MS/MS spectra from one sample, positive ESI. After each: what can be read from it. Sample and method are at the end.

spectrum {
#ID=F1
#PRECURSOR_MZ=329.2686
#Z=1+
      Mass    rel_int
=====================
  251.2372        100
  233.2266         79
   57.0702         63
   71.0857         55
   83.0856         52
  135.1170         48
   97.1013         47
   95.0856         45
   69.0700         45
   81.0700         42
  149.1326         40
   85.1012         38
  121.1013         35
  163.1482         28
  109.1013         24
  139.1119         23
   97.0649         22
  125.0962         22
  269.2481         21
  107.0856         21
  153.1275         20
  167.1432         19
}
Ion C19H37O4+, likely [M+H]+ of C19H36O4; structure open. (p = 0.99). Eluted at 7.9 min.
Fragment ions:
  m/z 57.0702 C4H9+
  m/z 69.0700 C5H9+
  m/z 71.0857 C5H11+
  m/z 81.0700 C6H9+
  m/z 83.0856 C6H11+
  m/z 85.1012 C6H13+
  m/z 95.0856 C7H11+
  m/z 97.0649 C6H9O+
  m/z 97.1013 C7H13+
  m/z 107.0856 C8H11+
  m/z 109.1013 C8H13+
  m/z 121.1013 C9H13+
  m/z 125.0962 C8H13O+
  m/z 135.1170 C10H15+
  m/z 139.1119 C9H15O+
  m/z 149.1326 C11H17+
  m/z 153.1275 C10H17O+
  m/z 163.1482 C12H19+
  m/z 167.1432 C11H19O+
  m/z 233.2266 C17H29+ (loss of C2H8O4)
  m/z 251.2372 C17H31O+ (loss of C2H6O3)
  m/z 269.2481 C17H33O2+ (loss of C2H4O2)

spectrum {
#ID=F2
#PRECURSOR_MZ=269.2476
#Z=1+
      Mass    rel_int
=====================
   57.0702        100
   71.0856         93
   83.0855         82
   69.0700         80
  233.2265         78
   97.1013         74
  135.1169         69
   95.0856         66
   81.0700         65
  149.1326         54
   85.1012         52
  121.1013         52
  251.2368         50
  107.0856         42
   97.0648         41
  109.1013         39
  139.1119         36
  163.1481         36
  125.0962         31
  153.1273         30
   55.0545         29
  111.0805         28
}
The ion is C17H33O2+. (p = 1.00). Eluted at 7.9 min.
Fragment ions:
  m/z 55.0545 C4H7+
  m/z 57.0702 C4H9+
  m/z 69.0700 C5H9+
  m/z 71.0856 C5H11+
  m/z 81.0700 C6H9+
  m/z 83.0855 C6H11+
  m/z 85.1012 C6H13+
  m/z 95.0856 C7H11+
  m/z 97.0648 C6H9O+
  m/z 97.1013 C7H13+
  m/z 107.0856 C8H11+
  m/z 109.1013 C8H13+
  m/z 111.0805 C7H11O+
  m/z 121.1013 C9H13+
  m/z 125.0962 C8H13O+
  m/z 135.1169 C10H15+
  m/z 139.1119 C9H15O+
  m/z 153.1273 C10H17O+
  m/z 233.2265 C17H29+ (loss of 2 H2O)
  m/z 251.2368 C17H31O+ (loss of H2O)

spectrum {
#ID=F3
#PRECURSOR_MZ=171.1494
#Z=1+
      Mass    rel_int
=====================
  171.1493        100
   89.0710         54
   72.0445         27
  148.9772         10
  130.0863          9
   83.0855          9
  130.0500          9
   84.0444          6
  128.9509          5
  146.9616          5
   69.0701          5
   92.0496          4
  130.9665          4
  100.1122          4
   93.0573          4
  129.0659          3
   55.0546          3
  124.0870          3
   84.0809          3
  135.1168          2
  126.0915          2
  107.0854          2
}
Ion C9H19N2O+, likely [M+H]+ of C9H18N2O; structure open. (p = 0.96). Eluted at 7.9 min.
Fragment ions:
  m/z 55.0546 C4H7+
  m/z 69.0701 C5H9+
  m/z 72.0445 C3H6NO+ (loss of C6H13N)
  m/z 83.0855 C6H11+ (loss of C3H8N2O)
  m/z 84.0444 C4H6NO+ (loss of C5H13N)
  m/z 84.0809 C5H10N+ (loss of C4H9NO)
  m/z 89.0710 C3H9N2O+ (loss of C6H10)
  m/z 92.0496 C6H6N+ (loss of C3H13NO)
  m/z 100.1122 C6H14N+ (loss of C3H5NO)
  m/z 107.0854 C8H11+ (loss of CH8N2O)
  m/z 126.0915 C7H12NO+ (loss of C2H7N)
  m/z 171.1493 C9H19N2O+ (precursor)

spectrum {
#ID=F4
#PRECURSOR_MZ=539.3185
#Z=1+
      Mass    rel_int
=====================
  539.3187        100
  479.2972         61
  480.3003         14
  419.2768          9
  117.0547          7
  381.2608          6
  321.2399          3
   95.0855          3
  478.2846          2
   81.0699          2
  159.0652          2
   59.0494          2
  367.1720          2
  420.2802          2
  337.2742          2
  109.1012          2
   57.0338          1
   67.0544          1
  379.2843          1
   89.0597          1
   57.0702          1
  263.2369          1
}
Ion C27H48NaO9+, likely [M+Na]+ of C27H48O9; structure open. (p = 0.99). Eluted at 7.9 min.
Fragment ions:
  m/z 95.0855 C7H11+
  m/z 117.0547 C5H9O3+
  m/z 321.2399 C18H34NaO3+
  m/z 381.2608 C20H38NaO5+
  m/z 419.2768 C23H40NaO5+
  m/z 479.2972 C25H44NaO7+ (loss of C2H4O2)
  m/z 539.3187 C27H48NaO9+ (precursor)

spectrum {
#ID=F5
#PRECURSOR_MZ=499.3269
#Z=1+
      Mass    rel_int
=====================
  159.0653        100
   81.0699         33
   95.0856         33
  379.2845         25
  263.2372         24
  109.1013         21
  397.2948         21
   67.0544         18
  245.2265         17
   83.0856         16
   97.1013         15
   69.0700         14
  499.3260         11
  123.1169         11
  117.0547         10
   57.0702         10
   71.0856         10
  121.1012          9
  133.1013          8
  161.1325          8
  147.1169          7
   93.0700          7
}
Ion C27H47O8+, likely [M+H]+ of C27H46O8; structure open. Class: Glycerolipids. (p = 0.98). Eluted at 7.9 min.
Structure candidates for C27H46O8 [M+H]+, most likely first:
  2,3-diacetyloxypropyl 12-acetyloxyoctadec-9-enoate, CCCCCCC(CC=CCCCCCCCC(=O)OCC(COC(C)=O)OC(C)=O)OC(C)=O (0.26)
  2,3-diacetyloxypropyl (E)-3-acetyloxyoctadec-9-enoate, CCCCCCCCC=CCCCCCC(CC(=O)OCC(COC(C)=O)OC(C)=O)OC(C)=O (0.06)
  something else (0.68)
Fragment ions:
  m/z 57.0702 C4H9+
  m/z 67.0544 C5H7+
  m/z 69.0700 C5H9+
  m/z 71.0856 C5H11+
  m/z 81.0699 C6H9+
  m/z 83.0856 C6H11+
  m/z 93.0700 C7H9+
  m/z 95.0856 C7H11+
  m/z 97.1013 C7H13+
  m/z 109.1013 C8H13+
  m/z 117.0547 C5H9O3+
  m/z 121.1012 C9H13+
  m/z 123.1169 C9H15+
  m/z 133.1013 C10H13+
  m/z 147.1169 C11H15+
  m/z 159.0653 C7H11O4+
  m/z 161.1325 C12H17+
  m/z 245.2265 C18H29+
  m/z 263.2372 C18H31O+
  m/z 379.2845 C23H39O4+
  m/z 397.2948 C23H41O5+
  m/z 499.3260 C27H47O8+ (precursor)

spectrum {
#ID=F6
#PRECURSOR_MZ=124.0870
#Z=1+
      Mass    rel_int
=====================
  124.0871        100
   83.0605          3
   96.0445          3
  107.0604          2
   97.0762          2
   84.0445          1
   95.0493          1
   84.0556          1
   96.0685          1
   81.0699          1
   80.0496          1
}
The ion is C6H10N3+. Class: Diazines. (p = 1.00). Eluted at 8.0 min.
Fragment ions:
  m/z 80.0496 C5H6N+ (loss of CH4N2)
  m/z 83.0605 C4H7N2+ (loss of C2H3N)
  m/z 84.0556 C3H6N3+ (loss of C3H4)
  m/z 97.0762 C5H9N2+ (loss of HCN)
  m/z 107.0604 C6H7N2+ (loss of NH3)
  m/z 124.0871 C6H10N3+ (precursor)

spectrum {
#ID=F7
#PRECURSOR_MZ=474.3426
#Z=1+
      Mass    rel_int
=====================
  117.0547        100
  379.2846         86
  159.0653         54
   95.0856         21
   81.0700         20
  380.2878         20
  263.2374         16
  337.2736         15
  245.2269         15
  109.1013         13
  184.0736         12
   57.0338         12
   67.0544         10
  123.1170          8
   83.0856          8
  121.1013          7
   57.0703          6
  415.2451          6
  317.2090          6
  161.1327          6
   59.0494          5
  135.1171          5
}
The ion is C25H48NO7+. Another ion of the same compound would help confirm this. (p = 0.90). Eluted at 8.1 min.
Fragment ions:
  m/z 57.0338 C3H5O+
  m/z 57.0703 C4H9+
  m/z 59.0494 C3H7O+
  m/z 67.0544 C5H7+
  m/z 81.0700 C6H9+
  m/z 83.0856 C6H11+
  m/z 95.0856 C7H11+
  m/z 109.1013 C8H13+
  m/z 117.0547 C5H9O3+
  m/z 121.1013 C9H13+
  m/z 123.1170 C9H15+
  m/z 135.1171 C10H15+
  m/z 159.0653 C7H11O4+
  m/z 161.1327 C12H17+
  m/z 184.0736 C9H12O4+•
  m/z 245.2269 C18H29+
  m/z 263.2374 C18H31O+
  m/z 337.2736 C21H37O3+
  m/z 379.2846 C23H39O4+ (loss of C2H9NO3)

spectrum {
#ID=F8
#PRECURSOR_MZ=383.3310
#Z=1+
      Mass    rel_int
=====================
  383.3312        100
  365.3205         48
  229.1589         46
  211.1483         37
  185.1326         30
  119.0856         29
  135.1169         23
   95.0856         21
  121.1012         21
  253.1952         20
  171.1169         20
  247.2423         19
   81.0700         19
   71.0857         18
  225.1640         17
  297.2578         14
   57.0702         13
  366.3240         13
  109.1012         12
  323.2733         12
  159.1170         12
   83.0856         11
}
The ion is C27H43O+. Class: Steroids and steroid derivatives. (p = 1.00). Eluted at 8.1 min.
Fragment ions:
  m/z 57.0702 C4H9+
  m/z 71.0857 C5H11+
  m/z 81.0700 C6H9+
  m/z 83.0856 C6H11+
  m/z 95.0856 C7H11+
  m/z 109.1012 C8H13+
  m/z 119.0856 C9H11+
  m/z 121.1012 C9H13+
  m/z 135.1169 C10H15+
  m/z 159.1170 C12H15+
  m/z 171.1169 C13H15+
  m/z 185.1326 C14H17+
  m/z 211.1483 C16H19+
  m/z 225.1640 C17H21+
  m/z 229.1589 C16H21O+
  m/z 247.2423 C18H31+
  m/z 253.1952 C19H25+
  m/z 297.2578 C22H33+ (loss of C5H10O)
  m/z 323.2733 C24H35+ (loss of C3H8O)
  m/z 365.3205 C27H41+ (loss of H2O)
  m/z 383.3312 C27H43O+ (precursor)

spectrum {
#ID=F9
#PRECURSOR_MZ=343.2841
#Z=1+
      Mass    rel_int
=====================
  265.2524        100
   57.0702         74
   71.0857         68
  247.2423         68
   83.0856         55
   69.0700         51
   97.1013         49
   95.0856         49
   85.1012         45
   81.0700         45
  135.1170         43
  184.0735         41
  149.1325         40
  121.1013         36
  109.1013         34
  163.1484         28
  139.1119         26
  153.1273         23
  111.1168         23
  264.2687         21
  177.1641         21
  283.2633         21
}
Level 3: related to the [M+H]+ ion of Methyl 12-hydroxyoctadecanoate, CCCCCCC(O)CCCCCCCCCCC(=O)OC, with +CO (+27.9949 Da). Likely C20H38O4, observed as [M+H]+. The link is tentative. Eluted at 8.1 min.
Fragment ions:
  m/z 57.0702 C4H9+
  m/z 69.0700 C5H9+
  m/z 71.0857 C5H11+
  m/z 81.0700 C6H9+
  m/z 83.0856 C6H11+
  m/z 85.1012 C6H13+
  m/z 95.0856 C7H11+
  m/z 97.1013 C7H13+
  m/z 109.1013 C8H13+
  m/z 111.1168 C8H15+
  m/z 121.1013 C9H13+
  m/z 135.1170 C10H15+
  m/z 139.1119 C9H15O+
  m/z 149.1325 C11H17+
  m/z 153.1273 C10H17O+
  m/z 163.1484 C12H19+
  m/z 177.1641 C13H21+
  m/z 247.2423 C18H31+ (loss of C2H8O4)
  m/z 265.2524 C18H33O+ (loss of C2H6O3)

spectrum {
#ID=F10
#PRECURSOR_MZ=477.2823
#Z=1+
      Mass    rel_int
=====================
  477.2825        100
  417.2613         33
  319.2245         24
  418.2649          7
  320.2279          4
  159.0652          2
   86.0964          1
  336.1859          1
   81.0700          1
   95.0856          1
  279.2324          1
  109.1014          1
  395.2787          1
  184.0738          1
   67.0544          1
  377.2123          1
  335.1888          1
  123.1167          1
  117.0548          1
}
Ion C25H42NaO7+, likely [M+Na]+ of C25H42O7; structure open. (p = 0.99). Eluted at 8.1 min.
Fragment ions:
  m/z 159.0652 C7H11O4+
  m/z 319.2245 C18H32NaO3+
  m/z 417.2613 C23H38NaO5+ (loss of C2H4O2)
  m/z 477.2825 C25H42NaO7+ (precursor)

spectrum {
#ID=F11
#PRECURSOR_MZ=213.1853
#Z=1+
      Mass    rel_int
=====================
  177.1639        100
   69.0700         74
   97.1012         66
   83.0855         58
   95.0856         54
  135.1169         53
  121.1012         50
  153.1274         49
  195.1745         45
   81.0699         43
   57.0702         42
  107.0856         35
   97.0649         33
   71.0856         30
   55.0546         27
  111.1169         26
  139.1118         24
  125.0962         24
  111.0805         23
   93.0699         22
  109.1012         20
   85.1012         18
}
The ion is C13H25O2+. (p = 1.00). Eluted at 8.2 min.
Structure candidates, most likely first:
  13-Hydroxytridecanoic acid, O=C(O)CCCCCCCCCCCCO as [M+H-H2O]+ (0.04)
  delta-Tridecalactone, CCCCCCCCC1CCCC(=O)O1 as [M+H]+ (0.04)
  8-hydroxytridecanoic acid, CCCCCC(O)CCCCCCC(=O)O as [M+H-H2O]+ (0.03)
  something else (0.89)
Fragment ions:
  m/z 55.0546 C4H7+
  m/z 57.0702 C4H9+
  m/z 69.0700 C5H9+
  m/z 71.0856 C5H11+
  m/z 81.0699 C6H9+
  m/z 83.0855 C6H11+
  m/z 85.1012 C6H13+
  m/z 93.0699 C7H9+
  m/z 95.0856 C7H11+
  m/z 97.0649 C6H9O+
  m/z 97.1012 C7H13+
  m/z 107.0856 C8H11+
  m/z 109.1012 C8H13+
  m/z 111.0805 C7H11O+
  m/z 111.1169 C8H15+
  m/z 125.0962 C8H13O+ (loss of C5H12O)
  m/z 135.1169 C10H15+ (loss of C3H10O2)
  m/z 139.1118 C9H15O+ (loss of C4H10O)
  m/z 153.1274 C10H17O+ (loss of C3H8O)
  m/z 177.1639 C13H21+ (loss of 2 H2O)
  m/z 195.1745 C13H23O+ (loss of H2O)

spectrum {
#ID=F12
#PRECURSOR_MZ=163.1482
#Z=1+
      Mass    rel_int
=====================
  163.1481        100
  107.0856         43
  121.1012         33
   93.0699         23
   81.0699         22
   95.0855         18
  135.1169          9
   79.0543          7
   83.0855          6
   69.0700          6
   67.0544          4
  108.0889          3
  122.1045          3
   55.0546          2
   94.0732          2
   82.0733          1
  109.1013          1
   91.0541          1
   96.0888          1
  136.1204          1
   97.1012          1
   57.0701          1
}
The ion is C12H19+. (p = 1.00). Eluted at 8.2 min.
Fragment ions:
  m/z 55.0546 C4H7+
  m/z 67.0544 C5H7+ (loss of C7H12)
  m/z 69.0700 C5H9+ (loss of C7H10)
  m/z 79.0543 C6H7+ (loss of C6H12)
  m/z 81.0699 C6H9+ (loss of C6H10)
  m/z 83.0855 C6H11+ (loss of C6H8)
  m/z 93.0699 C7H9+ (loss of C5H10)
  m/z 95.0855 C7H11+ (loss of C5H8)
  m/z 107.0856 C8H11+ (loss of C4H8)
  m/z 121.1012 C9H13+ (loss of C3H6)
  m/z 135.1169 C10H15+ (loss of C2H4)
  m/z 163.1481 C12H19+ (precursor)

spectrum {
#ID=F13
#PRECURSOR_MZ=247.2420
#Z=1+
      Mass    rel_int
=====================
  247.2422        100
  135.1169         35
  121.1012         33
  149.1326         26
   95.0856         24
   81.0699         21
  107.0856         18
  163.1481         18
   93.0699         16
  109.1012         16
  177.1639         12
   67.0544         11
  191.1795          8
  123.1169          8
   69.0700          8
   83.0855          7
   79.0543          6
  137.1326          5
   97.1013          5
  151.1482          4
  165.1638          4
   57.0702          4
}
The ion is C18H31+. (p = 1.00). Eluted at 8.2 min.
Fragment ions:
  m/z 57.0702 C4H9+
  m/z 67.0544 C5H7+
  m/z 69.0700 C5H9+
  m/z 79.0543 C6H7+
  m/z 81.0699 C6H9+
  m/z 83.0855 C6H11+
  m/z 93.0699 C7H9+
  m/z 95.0856 C7H11+
  m/z 97.1013 C7H13+
  m/z 107.0856 C8H11+
  m/z 109.1012 C8H13+
  m/z 121.1012 C9H13+
  m/z 123.1169 C9H15+
  m/z 135.1169 C10H15+
  m/z 137.1326 C10H17+
  m/z 149.1326 C11H17+ (loss of C7H14)
  m/z 151.1482 C11H19+ (loss of C7H12)
  m/z 163.1481 C12H19+ (loss of C6H12)
  m/z 165.1638 C12H21+ (loss of C6H10)
  m/z 177.1639 C13H21+ (loss of C5H10)
  m/z 191.1795 C14H23+ (loss of C4H8)
  m/z 247.2422 C18H31+ (precursor)

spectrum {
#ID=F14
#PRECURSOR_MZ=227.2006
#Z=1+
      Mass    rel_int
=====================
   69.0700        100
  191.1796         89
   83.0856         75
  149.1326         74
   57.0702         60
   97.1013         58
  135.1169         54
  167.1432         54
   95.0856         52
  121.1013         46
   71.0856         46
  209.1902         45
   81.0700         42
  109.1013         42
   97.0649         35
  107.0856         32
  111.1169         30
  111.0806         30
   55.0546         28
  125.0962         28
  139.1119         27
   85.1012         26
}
The ion is C14H27O2+. (p = 1.00). Eluted at 8.2 min.
Fragment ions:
  m/z 55.0546 C4H7+
  m/z 57.0702 C4H9+
  m/z 69.0700 C5H9+
  m/z 71.0856 C5H11+
  m/z 81.0700 C6H9+
  m/z 83.0856 C6H11+
  m/z 85.1012 C6H13+
  m/z 95.0856 C7H11+
  m/z 97.0649 C6H9O+
  m/z 97.1013 C7H13+
  m/z 107.0856 C8H11+
  m/z 109.1013 C8H13+
  m/z 111.0806 C7H11O+
  m/z 111.1169 C8H15+
  m/z 121.1013 C9H13+
  m/z 125.0962 C8H13O+
  m/z 139.1119 C9H15O+ (loss of C5H12O)
  m/z 149.1326 C11H17+ (loss of C3H10O2)
  m/z 167.1432 C11H19O+ (loss of C3H8O)
  m/z 191.1796 C14H23+ (loss of 2 H2O)
  m/z 209.1902 C14H25O+ (loss of H2O)

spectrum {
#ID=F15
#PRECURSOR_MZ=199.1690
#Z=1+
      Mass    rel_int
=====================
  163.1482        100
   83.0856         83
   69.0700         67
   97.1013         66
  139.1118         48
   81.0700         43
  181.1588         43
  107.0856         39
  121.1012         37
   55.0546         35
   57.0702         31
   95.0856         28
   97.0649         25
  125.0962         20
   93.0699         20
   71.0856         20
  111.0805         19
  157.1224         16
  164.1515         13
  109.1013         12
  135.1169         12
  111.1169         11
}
The ion is C12H23O2+. (p = 1.00). Eluted at 8.2 min.
Structure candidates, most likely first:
  5-Dodecanolide, CCCCCCCC1CCCC(=O)O1 as [M+H]+ (0.09)
  3-hydroxylauric acid, CCCCCCCCCC(O)CC(=O)O as [M+H-H2O]+ (0.06)
  12-Hydroxy lauric acid, O=C(O)CCCCCCCCCCCO as [M+H-H2O]+ (0.04)
  something else (0.81)
Fragment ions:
  m/z 55.0546 C4H7+
  m/z 57.0702 C4H9+
  m/z 69.0700 C5H9+
  m/z 71.0856 C5H11+
  m/z 81.0700 C6H9+
  m/z 83.0856 C6H11+
  m/z 93.0699 C7H9+
  m/z 95.0856 C7H11+
  m/z 97.0649 C6H9O+
  m/z 97.1013 C7H13+
  m/z 107.0856 C8H11+ (loss of C4H12O2)
  m/z 109.1013 C8H13+ (loss of C4H10O2)
  m/z 111.0805 C7H11O+ (loss of C5H12O)
  m/z 111.1169 C8H15+ (loss of C4H8O2)
  m/z 121.1012 C9H13+ (loss of C3H10O2)
  m/z 125.0962 C8H13O+ (loss of C4H10O)
  m/z 135.1169 C10H15+ (loss of C2H8O2)
  m/z 139.1118 C9H15O+ (loss of C3H8O)
  m/z 157.1224 C9H17O2+ (loss of C3H6)
  m/z 163.1482 C12H19+ (loss of 2 H2O)
  m/z 181.1588 C12H21O+ (loss of H2O)

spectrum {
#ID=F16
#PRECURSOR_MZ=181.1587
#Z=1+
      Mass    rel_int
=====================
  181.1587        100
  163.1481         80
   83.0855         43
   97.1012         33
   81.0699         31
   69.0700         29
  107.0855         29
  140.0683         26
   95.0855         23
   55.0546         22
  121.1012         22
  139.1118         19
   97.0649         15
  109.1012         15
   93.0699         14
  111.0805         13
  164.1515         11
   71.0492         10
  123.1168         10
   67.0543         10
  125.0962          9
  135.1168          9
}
The ion is C12H21O+. (p = 1.00). Eluted at 8.2 min.
Fragment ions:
  m/z 55.0546 C4H7+
  m/z 67.0543 C5H7+
  m/z 69.0700 C5H9+
  m/z 71.0492 C4H7O+
  m/z 81.0699 C6H9+
  m/z 83.0855 C6H11+ (loss of C6H10O)
  m/z 93.0699 C7H9+ (loss of C5H12O)
  m/z 95.0855 C7H11+ (loss of C5H10O)
  m/z 97.0649 C6H9O+ (loss of C6H12)
  m/z 97.1012 C7H13+ (loss of C5H8O)
  m/z 107.0855 C8H11+ (loss of C4H10O)
  m/z 109.1012 C8H13+ (loss of C4H8O)
  m/z 111.0805 C7H11O+ (loss of C5H10)
  m/z 121.1012 C9H13+ (loss of C3H8O)
  m/z 123.1168 C9H15+ (loss of C3H6O)
  m/z 125.0962 C8H13O+ (loss of C4H8)
  m/z 135.1168 C10H15+ (loss of C2H6O)
  m/z 139.1118 C9H15O+ (loss of C3H6)
  m/z 163.1481 C12H19+ (loss of H2O)
  m/z 181.1587 C12H21O+ (precursor)

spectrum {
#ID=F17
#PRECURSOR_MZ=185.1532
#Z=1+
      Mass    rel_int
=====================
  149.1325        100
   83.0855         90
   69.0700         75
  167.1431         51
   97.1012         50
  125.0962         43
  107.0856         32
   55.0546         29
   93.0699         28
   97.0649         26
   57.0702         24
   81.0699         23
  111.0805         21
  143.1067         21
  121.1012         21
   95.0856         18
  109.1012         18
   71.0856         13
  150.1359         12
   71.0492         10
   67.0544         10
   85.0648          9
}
The ion is C11H21O2+. (p = 1.00). Eluted at 8.2 min.
Fragment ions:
  m/z 55.0546 C4H7+
  m/z 57.0702 C4H9+
  m/z 67.0544 C5H7+
  m/z 69.0700 C5H9+
  m/z 71.0492 C4H7O+
  m/z 71.0856 C5H11+
  m/z 81.0699 C6H9+
  m/z 83.0855 C6H11+
  m/z 85.0648 C5H9O+
  m/z 93.0699 C7H9+ (loss of C4H12O2)
  m/z 95.0856 C7H11+ (loss of C4H10O2)
  m/z 97.0649 C6H9O+ (loss of C5H12O)
  m/z 97.1012 C7H13+ (loss of C4H8O2)
  m/z 107.0856 C8H11+ (loss of C3H10O2)
  m/z 109.1012 C8H13+ (loss of C3H8O2)
  m/z 111.0805 C7H11O+ (loss of C4H10O)
  m/z 121.1012 C9H13+ (loss of C2H8O2)
  m/z 125.0962 C8H13O+ (loss of C3H8O)
  m/z 143.1067 C8H15O2+ (loss of C3H6)
  m/z 149.1325 C11H17+ (loss of 2 H2O)
  m/z 167.1431 C11H19O+ (loss of H2O)

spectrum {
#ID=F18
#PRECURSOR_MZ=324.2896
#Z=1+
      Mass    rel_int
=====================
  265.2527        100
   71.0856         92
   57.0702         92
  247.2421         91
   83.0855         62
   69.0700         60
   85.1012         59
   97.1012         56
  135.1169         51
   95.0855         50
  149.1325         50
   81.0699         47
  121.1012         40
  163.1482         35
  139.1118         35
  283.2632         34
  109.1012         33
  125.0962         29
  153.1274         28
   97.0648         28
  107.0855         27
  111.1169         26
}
The ion is C20H38NO2+. (p = 0.98). Eluted at 8.2 min.
Fragment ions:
  m/z 57.0702 C4H9+
  m/z 69.0700 C5H9+
  m/z 71.0856 C5H11+
  m/z 81.0699 C6H9+
  m/z 83.0855 C6H11+
  m/z 85.1012 C6H13+
  m/z 95.0855 C7H11+
  m/z 97.0648 C6H9O+
  m/z 97.1012 C7H13+
  m/z 107.0855 C8H11+
  m/z 109.1012 C8H13+
  m/z 111.1169 C8H15+
  m/z 121.1012 C9H13+
  m/z 125.0962 C8H13O+
  m/z 135.1169 C10H15+
  m/z 139.1118 C9H15O+
  m/z 149.1325 C11H17+
  m/z 153.1274 C10H17O+
  m/z 163.1482 C12H19+
  m/z 247.2421 C18H31+ (loss of C2H7NO2)
  m/z 265.2527 C18H33O+ (loss of C2H5NO)
  m/z 283.2632 C18H35O2+ (loss of C2H3N)

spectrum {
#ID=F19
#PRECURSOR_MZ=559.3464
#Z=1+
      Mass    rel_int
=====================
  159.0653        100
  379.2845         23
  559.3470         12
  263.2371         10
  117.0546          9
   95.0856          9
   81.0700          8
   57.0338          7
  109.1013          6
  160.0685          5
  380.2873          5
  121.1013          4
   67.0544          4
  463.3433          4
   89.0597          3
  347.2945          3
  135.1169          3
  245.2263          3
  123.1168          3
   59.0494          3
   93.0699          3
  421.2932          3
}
Ion C29H51O10+, likely [M+H]+ of C29H50O10; structure open. (p = 0.98). Eluted at 8.3 min.
Structure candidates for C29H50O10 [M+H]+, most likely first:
  2,3-diacetyloxypropyl 9,10-diacetyloxyoctadecanoate, CCCCCCCCC(OC(C)=O)C(CCCCCCCC(=O)OCC(COC(C)=O)OC(C)=O)OC(C)=O (0.11)
  something else (0.89)
Fragment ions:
  m/z 57.0338 C3H5O+
  m/z 67.0544 C5H7+
  m/z 81.0700 C6H9+
  m/z 95.0856 C7H11+
  m/z 109.1013 C8H13+
  m/z 117.0546 C5H9O3+
  m/z 121.1013 C9H13+
  m/z 159.0653 C7H11O4+
  m/z 263.2371 C18H31O+
  m/z 379.2845 C23H39O4+
  m/z 463.3433 C28H47O5+ (loss of CH4O5)
  m/z 559.3470 C29H51O10+ (precursor)

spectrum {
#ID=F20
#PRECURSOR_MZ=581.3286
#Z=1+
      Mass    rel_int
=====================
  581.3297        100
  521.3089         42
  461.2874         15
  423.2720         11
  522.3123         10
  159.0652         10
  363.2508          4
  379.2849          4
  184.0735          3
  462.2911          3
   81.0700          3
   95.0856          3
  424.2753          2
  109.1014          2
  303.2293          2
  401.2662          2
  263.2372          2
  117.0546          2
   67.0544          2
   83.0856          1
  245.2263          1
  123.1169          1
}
Ion C29H50NaO10+, likely [M+Na]+ of C29H50O10; structure open. (p = 0.96). Eluted at 8.4 min.
Fragment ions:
  m/z 81.0700 C6H9+
  m/z 95.0856 C7H11+
  m/z 109.1014 C8H13+
  m/z 159.0652 C7H11O4+
  m/z 263.2372 C18H31O+
  m/z 303.2293 C18H32NaO2+
  m/z 363.2508 C20H36NaO4+
  m/z 379.2849 C23H39O4+
  m/z 401.2662 C23H38NaO4+
  m/z 423.2720 C22H40NaO6+
  m/z 461.2874 C25H42NaO6+
  m/z 521.3089 C27H46NaO8+ (loss of C2H4O2)
  m/z 581.3297 C29H50NaO10+ (precursor)

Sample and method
Sample origin: Baboon
Acquired on: Q Exactive
Preparation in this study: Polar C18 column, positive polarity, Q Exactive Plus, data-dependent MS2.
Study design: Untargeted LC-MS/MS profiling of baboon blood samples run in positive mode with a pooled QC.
Sample metadata: method: Polar C18, positive polarity, Q Exactive Plus, ddMS2; material: blood
Dataset: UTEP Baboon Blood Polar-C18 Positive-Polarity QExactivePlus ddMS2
